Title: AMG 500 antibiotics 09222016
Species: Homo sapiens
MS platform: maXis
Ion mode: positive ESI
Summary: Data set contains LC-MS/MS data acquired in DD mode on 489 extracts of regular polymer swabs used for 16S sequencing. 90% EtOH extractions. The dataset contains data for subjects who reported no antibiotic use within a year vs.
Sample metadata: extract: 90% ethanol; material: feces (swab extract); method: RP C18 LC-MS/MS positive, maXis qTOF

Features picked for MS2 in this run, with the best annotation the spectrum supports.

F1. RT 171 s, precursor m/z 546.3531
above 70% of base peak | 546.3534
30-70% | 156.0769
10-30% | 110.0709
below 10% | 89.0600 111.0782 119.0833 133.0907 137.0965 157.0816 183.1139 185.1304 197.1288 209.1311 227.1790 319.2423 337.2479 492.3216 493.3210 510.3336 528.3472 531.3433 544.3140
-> [M+H]+ of C30H47N3O6. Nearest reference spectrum His-CA, CC(CCC(=O)NC(Cc1c[nH]cn1)C(=O)O)C1CCC2C3C(O)CC4CC(O)CCC4(C)C3CC(O)C12C; the fit is partial, so an isomer is as likely. The isomer His-bMCA (CC(CCC(=O)NC(Cc1c[nH]cn1)C(=O)O)C1CCC2C3C(O)C(O)C4CC(O)CCC4(C)C3CCC12C) fits about as well.
Peak formulas, by exact mass: 546.3534 C30H48N3O6+ precursor; 492.3216 C30H42N3O3+; 337.2479 C19H33N2O3+; 319.2423 C24H31+; 227.1790 C17H23+; 209.1311 C16H17+; 156.0769 C6H10N3O2+; 110.0709 C5H8N3+

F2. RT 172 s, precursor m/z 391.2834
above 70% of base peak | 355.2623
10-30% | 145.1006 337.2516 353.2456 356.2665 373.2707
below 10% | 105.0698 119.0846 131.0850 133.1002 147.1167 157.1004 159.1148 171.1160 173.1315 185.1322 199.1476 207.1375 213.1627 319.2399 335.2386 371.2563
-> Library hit: cholic acid; C24H40O5; [M+H-H2O]+; CC(CCC(=O)O)C1CCC2C3C(O)CC4CC(O)CCC4(C)C3CC(O)C12C. Ambiguous: Muricholic acid (CC(CCC(=O)O)C1CCC2C3C(O)C(O)C4CC(O)CCC4(C)C3CCC12C) fits too. Compound class: Lipids and lipid-like molecules / Steroids and steroid derivatives.
Peak formulas, by exact mass: 373.2707 C24H37O3+; 355.2623 C24H35O2+; 337.2516 C24H33O+; 319.2399 C24H31+; 213.1627 C16H21+; 207.1375 C13H19O2+; 199.1476 C15H19+; 185.1322 C14H17+; 173.1315 C13H17+; 171.1160 C13H15+; 157.1004 C12H13+; 147.1167 C11H15+; 145.1006 C11H13+; 133.1002 C10H13+; 131.0850 C10H11+; 119.0846 C9H11+; 105.0698 C8H9+

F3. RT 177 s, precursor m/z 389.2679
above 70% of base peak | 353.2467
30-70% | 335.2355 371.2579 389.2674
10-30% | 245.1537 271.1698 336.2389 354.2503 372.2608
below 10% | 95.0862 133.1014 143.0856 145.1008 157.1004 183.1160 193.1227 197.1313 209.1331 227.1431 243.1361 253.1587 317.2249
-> Composition C24H37O4+; not identified further. Likely class: Steroids and steroid derivatives.
Peak formulas, by exact mass: 389.2674 C24H37O4+ precursor; 371.2579 C24H35O3+; 353.2467 C24H33O2+; 335.2355 C24H31O+; 317.2249 C24H29+; 245.1537 C16H21O2+; 243.1361 C16H19O2+; 227.1431 C16H19O+; 197.1313 C15H17+; 183.1160 C14H15+; 157.1004 C12H13+; 145.1008 C11H13+; 143.0856 C11H11+; 133.1014 C10H13+

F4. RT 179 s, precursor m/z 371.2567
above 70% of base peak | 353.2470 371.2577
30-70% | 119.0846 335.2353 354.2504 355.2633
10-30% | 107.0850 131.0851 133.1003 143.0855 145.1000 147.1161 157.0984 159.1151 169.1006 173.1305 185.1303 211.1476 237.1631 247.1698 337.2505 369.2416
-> Composition C24H35O3+; not identified further. Likely class: Steroids and steroid derivatives. Co-elutes with F3, which gives this ion as a fragment: possibly formed in the source.
Peak formulas, by exact mass: 371.2577 C24H35O3+ precursor; 353.2470 C24H33O2+; 335.2353 C24H31O+; 237.1631 C18H21+; 211.1476 C16H19+; 169.1006 C13H13+; 147.1161 C11H15+; 145.1000 C11H13+; 143.0855 C11H11+; 133.1003 C10H13+; 131.0851 C10H11+; 119.0846 C9H11+; 107.0850 C8H11+

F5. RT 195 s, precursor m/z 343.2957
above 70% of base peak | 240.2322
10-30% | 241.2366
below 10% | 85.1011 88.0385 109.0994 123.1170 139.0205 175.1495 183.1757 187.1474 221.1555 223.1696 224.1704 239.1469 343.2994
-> Composition C19H39N2O3+; not identified further. Likely class: Carboxylic acids and derivatives.
Peak formulas, by exact mass: 240.2322 C15H30NO+

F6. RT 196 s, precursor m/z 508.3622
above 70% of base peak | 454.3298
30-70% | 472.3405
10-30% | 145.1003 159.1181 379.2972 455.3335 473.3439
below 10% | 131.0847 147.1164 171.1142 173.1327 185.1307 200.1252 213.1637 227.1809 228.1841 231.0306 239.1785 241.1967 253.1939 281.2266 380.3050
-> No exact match. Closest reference: trihydroxycholestanoic acid, CC(CCCC(C)C1CCC2C3C(O)CC4CC(O)CCC4(C)C3CC(O)C12C)C(=O)O ([M+H]+ 451.3418), shifted by +57.0215 (+C2H3NO). So [M+H]+ of C29H49NO6. Treat the relationship as a lead only.
Peak formulas, by exact mass: 472.3405 C29H46NO4+; 454.3298 C29H44NO3+; 379.2972 C27H39O+; 253.1939 C19H25+; 213.1637 C16H21+; 173.1327 C13H17+; 147.1164 C11H15+; 145.1003 C11H13+

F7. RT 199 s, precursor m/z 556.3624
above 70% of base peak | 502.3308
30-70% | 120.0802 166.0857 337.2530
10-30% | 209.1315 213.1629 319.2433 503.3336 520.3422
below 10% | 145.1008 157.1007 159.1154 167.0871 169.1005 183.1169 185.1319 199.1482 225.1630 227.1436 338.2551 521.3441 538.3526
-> [M+H]+ of C33H49NO6. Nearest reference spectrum Phe-CA, CC(CCC(=O)NC(Cc1ccccc1)C(=O)O)C1CCC2C3C(O)CC4CC(O)CCC4(C)C3CC(O)C12C; the fit is partial, so an isomer is as likely. Could also be Phe-gMCA (CC(CCC(=O)NC(Cc1ccccc1)C(=O)O)C1CCC2C3C(O)C(O)C4CC(O)CCC4(C)C3CCC12C).
Peak formulas, by exact mass: 520.3422 C33H46NO4+; 502.3308 C33H44NO3+; 337.2530 C24H33O+; 225.1630 C17H21+; 213.1629 C16H21+; 209.1315 C16H17+; 199.1482 C15H19+; 185.1319 C14H17+; 166.0857 C9H12NO2+; 159.1154 C12H15+; 157.1007 C12H13+; 145.1008 C11H13+; 120.0802 C8H10N+

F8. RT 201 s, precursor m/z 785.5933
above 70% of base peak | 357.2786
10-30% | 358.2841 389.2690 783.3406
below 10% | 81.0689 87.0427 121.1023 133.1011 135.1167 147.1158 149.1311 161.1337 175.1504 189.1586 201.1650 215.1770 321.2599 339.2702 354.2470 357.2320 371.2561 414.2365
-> Composition C48H81O8+; not identified further.
Peak formulas, by exact mass: 389.2690 C24H37O4+; 371.2561 C24H35O3+; 357.2786 C24H37O2+; 149.1311 C11H17+; 147.1158 C11H15+; 135.1167 C10H15+; 133.1011 C10H13+; 81.0689 C6H9+
